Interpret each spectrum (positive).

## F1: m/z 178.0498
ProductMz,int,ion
178.0498,0.388,precursor
150.0550,1.000,C8H8NO2+ loss of CO
141.0542,0.026,
135.0315,0.117,C7H5NO2+•
122.0600,0.080,C7H8NO+ loss of C2O2
95.0492,0.091,C6H7O+ loss of C3HNO2
88.0216,0.029,
Composition C9H8NO3+; not identified further. It comes off at 0.3 min.

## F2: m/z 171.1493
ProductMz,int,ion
171.1492,1.000,precursor
168.1153,0.015,
151.9159,0.016,
89.0710,0.726,C3H9N2O+ loss of C6H10
83.0856,0.142,C6H11+ loss of C3H8N2O
Ion C9H19N2O+, likely [M+H]+ of C9H18N2O; structure open. It comes off at 0.3 min.
Ranked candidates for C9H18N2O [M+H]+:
  1-Cyclohexyl-3-ethylurea, CCNC(=O)NC1CCCCC1 (0.30)
  3-Cyclohexyl-1,1-dimethylurea, CN(C)C(=O)NC1CCCCC1 (0.05)
  not listed (0.65)

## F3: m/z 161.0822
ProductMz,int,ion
161.0823,1.000,precursor
144.0555,0.025,
136.0507,0.036,
134.0711,0.182,C7H8N3+ loss of HCN
121.0634,0.272,C6H7N3+•
120.0556,0.875,C6H6N3+ loss of C2H3N
119.0603,0.234,C7H7N2+ loss of CH2N2
111.0553,0.096,
110.0604,0.030,
108.0555,0.069,C5H6N3+ loss of C3H3N
107.0604,0.065,C6H7N2+ loss of C2H2N2
105.0447,0.029,
96.0443,0.240,
95.0603,0.170,C5H7N2+ loss of C3H2N2
94.0525,0.040,
94.0401,0.029,
93.0447,0.595,C5H5N2+ loss of C3H4N2
92.0494,0.113,C6H6N+ loss of C2H3N3
80.0495,0.029,
79.0419,0.022,
79.0292,0.132,C4H3N2+ loss of C4H6N2
78.0341,0.031,
Composition C8H9N4+; not identified further. It comes off at 0.5 min.

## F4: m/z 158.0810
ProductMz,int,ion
158.0812,0.129,precursor
140.0705,0.060,C7H10NO2+ loss of H2O
125.0025,0.031,
116.0705,0.406,C5H10NO2+ loss of C2H2O
112.0757,1.000,C6H10NO+ loss of CH2O2
Composition C7H12NO3+; not identified further. Class: Carboxylic acids and derivatives. It comes off at 0.6 min.

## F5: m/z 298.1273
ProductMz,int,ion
298.1243,0.047,
280.1173,0.964,C14H18NO5+ loss of H2O
262.1069,0.981,C14H16NO4+ loss of 2 H2O
252.1227,0.174,C13H18NO4+ loss of CH2O2
244.0965,0.102,C14H14NO3+ loss of 3 H2O
234.1123,1.000,C13H16NO3+ loss of CH2O2 + H2O
216.1019,0.185,C13H14NO2+ loss of CH6O4
198.0912,0.175,C13H12NO+
178.0863,0.044,C10H12NO2+
166.0862,0.117,C9H12NO2+
162.0913,0.068,C10H12NO+
156.0807,0.138,C11H10N+
144.0807,0.103,C10H10N+
132.0806,0.206,C9H10N+
131.0577,0.149,
131.0489,0.042,C9H7O+
130.0650,0.120,C9H8N+
120.0807,0.393,C8H10N+
108.0443,0.047,
91.0541,0.140,C7H7+
88.0757,0.043,
87.0315,0.047,
Level 3: related to the [M+H]+ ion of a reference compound, O=CC(NC(Cc1ccccc1)C(=O)O)C(O)C(O)C(O)CO, with -CH2O (-30.0106 Da). 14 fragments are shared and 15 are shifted. Likely C14H19NO6, observed as [M+H]+. Treat the relationship as a lead only. It comes off at 0.6 min.

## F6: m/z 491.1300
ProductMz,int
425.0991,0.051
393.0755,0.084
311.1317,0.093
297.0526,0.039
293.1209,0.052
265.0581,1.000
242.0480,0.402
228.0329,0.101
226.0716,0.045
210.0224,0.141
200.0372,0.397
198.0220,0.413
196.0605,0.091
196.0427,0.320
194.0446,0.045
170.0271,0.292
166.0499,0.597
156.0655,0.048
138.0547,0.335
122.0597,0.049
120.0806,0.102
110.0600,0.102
Unassigned. It comes off at 0.6 min.

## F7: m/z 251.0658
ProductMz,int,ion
251.0660,1.000,precursor
219.0401,0.021,
207.0763,0.111,C10H11N2O3+ loss of CO2
166.0499,0.939,C8H8NO3+ loss of C3H3NO2
138.0549,0.069,C7H8NO2+
123.0439,0.020,
110.0600,0.041,C6H8NO+
86.0237,0.068,C3H4NO2+
76.0395,0.021,
Formula only (level 4): ion C11H11N2O5+; adduct uncertain. It comes off at 0.6 min.

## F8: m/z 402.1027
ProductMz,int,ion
402.1031,0.850,precursor
384.0928,0.071,C16H18NO10+ loss of H2O
374.1085,0.102,C15H20NO10+ loss of CO
330.1178,0.060,C14H20NO8+ loss of C2O3
296.1121,0.032,
284.1124,0.025,
270.0967,0.100,C12H16NO6+
242.1023,0.026,
228.0867,0.991,C10H14NO5+
224.0916,0.047,C11H14NO4+
210.0761,0.240,C10H12NO4+
192.0656,0.043,C10H10NO3+
180.0654,0.076,C9H10NO3+
166.0865,0.031,
164.0706,0.069,C9H10NO2+
157.0133,0.040,C6H5O5+
154.0499,1.000,C7H8NO3+
139.0026,0.029,
138.0914,0.079,C8H12NO+
138.0548,0.045,C7H8NO2+
126.0551,0.035,
80.0496,0.052,C5H6N+
Formula only (level 4): ion C16H20NO11+; adduct uncertain. It comes off at 0.6 min.

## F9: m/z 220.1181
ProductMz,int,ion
220.1184,0.402,precursor
202.1073,0.404,C9H16NO4+ loss of H2O
184.0968,0.287,C9H14NO3+ loss of 2 H2O
174.1125,0.038,C8H16NO3+ loss of CH2O2
166.0862,0.040,C9H12NO2+ loss of 3 H2O
160.0968,0.027,C7H14NO3+ (piece *CNC(=O)C(O)C(C)(C)CO)
156.1020,0.021,C8H14NO2+ loss of CH2O2 + H2O
142.0862,0.084,C7H12NO2+ loss of C2H6O3
124.0757,0.147,C7H10NO+ loss of C2H8O4
116.0342,0.191,C4H6NO3+ (piece *C(=O)NCCC(=O)O)
113.0595,0.021,C6H9O2+
103.0753,0.078,C5H11O2+ (piece *C(O)C(C)(C)CO)
100.0392,0.022,C4H6NO2+
98.0236,0.083,C4H4NO2+
95.0491,0.040,C6H7O+
90.0549,1.000,C3H8NO2+
86.0965,0.021,C5H12N+
85.0648,0.074,C5H9O+
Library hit: pantothenic acid; C9H17NO5; [M+H]+; CC(C)(CO)C(O)C(=O)NCCC(=O)O. It comes off at 0.6 min.

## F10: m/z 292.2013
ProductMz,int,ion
292.2013,1.000,precursor
275.1749,0.216,C16H23N2O2+ loss of NH3
274.1901,0.020,
235.1444,0.032,C13H19N2O2+ loss of C3H7N
218.1177,0.223,C13H16NO2+ loss of C3H10N2
204.1019,0.086,C12H14NO2+ loss of C4H12N2
155.1183,0.028,
147.0440,0.774,C9H7O2+
146.1651,0.069,C7H20N3+
129.1386,0.072,C7H17N2+
119.0492,0.029,
112.1120,0.083,C7H14N+
Composition C16H26N3O2+; not identified further. It comes off at 0.7 min.

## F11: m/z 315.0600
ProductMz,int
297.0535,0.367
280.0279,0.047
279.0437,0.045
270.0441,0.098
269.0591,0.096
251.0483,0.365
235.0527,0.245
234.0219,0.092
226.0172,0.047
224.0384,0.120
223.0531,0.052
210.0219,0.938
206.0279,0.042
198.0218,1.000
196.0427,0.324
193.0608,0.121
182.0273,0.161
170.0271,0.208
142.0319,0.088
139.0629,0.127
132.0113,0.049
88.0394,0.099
No confident match or formula. It comes off at 1.1 min.

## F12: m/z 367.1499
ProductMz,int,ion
349.1394,0.371,
332.1125,0.424,C17H18NO6+ loss of H2O + NH3
331.1283,0.213,
303.1332,0.092,C16H19N2O4+ loss of CH2O2 + H2O
276.1226,0.180,C15H18NO4+ loss of C2H5NO3
271.1075,0.102,
258.1120,0.183,C15H16NO3+
254.0807,0.077,
240.1017,0.060,C15H14NO2+
229.0971,1.000,C13H13N2O2+
218.0658,0.109,C8H12NO6+
202.0862,0.135,C12H12NO2+
188.0705,0.587,C11H10NO2+
183.0916,0.136,C12H11N2+
170.0599,0.069,C11H8NO+
168.0807,0.127,C12H10N+
156.0808,0.312,C11H10N+
146.0600,0.286,C9H8NO+
144.0807,0.221,C10H10N+
132.0806,0.100,C9H10N+
130.0651,0.192,C9H8N+
85.0285,0.079,C4H5O2+
C17H22N2O7, [M+H]+: 1-beta-D-Glucopyranosyl-L-tryptophan or an isomer (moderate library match). NC(Cc1cn(C2OC(CO)C(O)C(O)C2O)c2ccccc12)C(=O)O. It comes off at 1.1 min.

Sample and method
Organism or sample type: Zea mays
Acquired on: Q-Exactive
Preparation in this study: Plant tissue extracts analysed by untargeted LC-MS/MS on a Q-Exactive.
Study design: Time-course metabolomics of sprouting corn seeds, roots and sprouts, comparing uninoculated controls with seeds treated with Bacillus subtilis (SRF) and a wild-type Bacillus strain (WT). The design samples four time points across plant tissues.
Treatment: uninoculated control
Time: time point T4
Material: root
Study: Corn Time Laps II
MassIVE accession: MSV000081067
